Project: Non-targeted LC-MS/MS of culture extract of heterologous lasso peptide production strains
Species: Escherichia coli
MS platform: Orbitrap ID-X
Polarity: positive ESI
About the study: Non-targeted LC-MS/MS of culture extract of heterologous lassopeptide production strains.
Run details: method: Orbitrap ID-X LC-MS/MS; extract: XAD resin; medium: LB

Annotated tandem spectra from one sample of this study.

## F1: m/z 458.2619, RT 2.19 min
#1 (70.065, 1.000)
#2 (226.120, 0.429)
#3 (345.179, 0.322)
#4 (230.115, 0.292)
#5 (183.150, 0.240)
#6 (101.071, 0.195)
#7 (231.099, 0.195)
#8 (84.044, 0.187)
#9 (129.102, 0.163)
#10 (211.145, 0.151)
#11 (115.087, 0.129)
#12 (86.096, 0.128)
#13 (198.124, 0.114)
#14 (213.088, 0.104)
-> C20H36N5O7+; most likely C20H35N5O7 as [M+H]+. No structure assigned. Likely class: Polypeptides. Confidence 1.00.
Fragment ions: 231.099 C9H15N2O5+; 230.115 C9H16N3O4+; 226.120 C10H16N3O3+; 213.088 C9H13N2O4+; 211.145 C11H19N2O2+; 198.124 C9H16N3O2+; 183.150 C10H19N2O+; 129.102 C6H13N2O+; 115.087 C5H11N2O+; 101.071 C4H9N2O+; 86.096 C5H12N+; 84.044 C4H6NO+; 70.065 C4H8N+

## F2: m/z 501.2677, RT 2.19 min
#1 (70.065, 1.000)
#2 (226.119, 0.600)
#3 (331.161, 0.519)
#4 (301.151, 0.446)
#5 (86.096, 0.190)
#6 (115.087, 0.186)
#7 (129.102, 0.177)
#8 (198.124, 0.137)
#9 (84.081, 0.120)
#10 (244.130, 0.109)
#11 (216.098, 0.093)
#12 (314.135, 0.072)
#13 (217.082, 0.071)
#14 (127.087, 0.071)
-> C21H37N6O8+; most likely C21H36N6O8 as [M+H]+. No structure assigned. Likely class: Polypeptides. Confidence 1.00.
Fragment ions: 331.161 C13H23N4O6+; 314.135 C13H20N3O6+; 301.151 C12H21N4O5+; 244.130 C10H18N3O4+; 226.119 C10H16N3O3+; 217.082 C8H13N2O5+; 216.098 C8H14N3O4+; 198.124 C9H16N3O2+; 129.102 C6H13N2O+; 127.087 C6H11N2O+; 115.087 C5H11N2O+; 86.096 C5H12N+; 84.081 C5H10N+; 70.065 C4H8N+

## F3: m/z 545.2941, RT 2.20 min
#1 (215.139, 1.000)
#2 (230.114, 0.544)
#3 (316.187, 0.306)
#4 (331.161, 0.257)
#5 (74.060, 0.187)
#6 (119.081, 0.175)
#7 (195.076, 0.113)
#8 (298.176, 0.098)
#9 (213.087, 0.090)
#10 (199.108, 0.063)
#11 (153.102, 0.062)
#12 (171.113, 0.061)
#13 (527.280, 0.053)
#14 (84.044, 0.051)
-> C23H41N6O9+; most likely C23H40N6O9 as [M+H]+. No structure assigned. Likely class: Carboxylic acids and derivatives. Confidence 0.98.
Possible structures for C23H40N6O9 [M+H]+ (probability): CC(C)C(NC(=O)C1CCCN1C(=O)C(NC(=O)C(CCC(N)=O)NC(=O)C(N)C(C)O)C(C)O)C(=O)O (in silico) (0.22); none of these (0.78)
Fragment ions: 331.161 C13H23N4O6+; 316.187 C14H26N3O5+; 298.176 C14H24N3O4+; 230.114 C9H16N3O4+; 215.139 C10H19N2O3+; 213.087 C9H13N2O4+; 199.108 C9H15N2O3+; 195.076 C9H11N2O3+; 171.113 C8H15N2O2+; 153.102 C8H13N2O+; 119.081 C4H11N2O2+; 84.044 C4H6NO+; 74.060 C3H8NO+
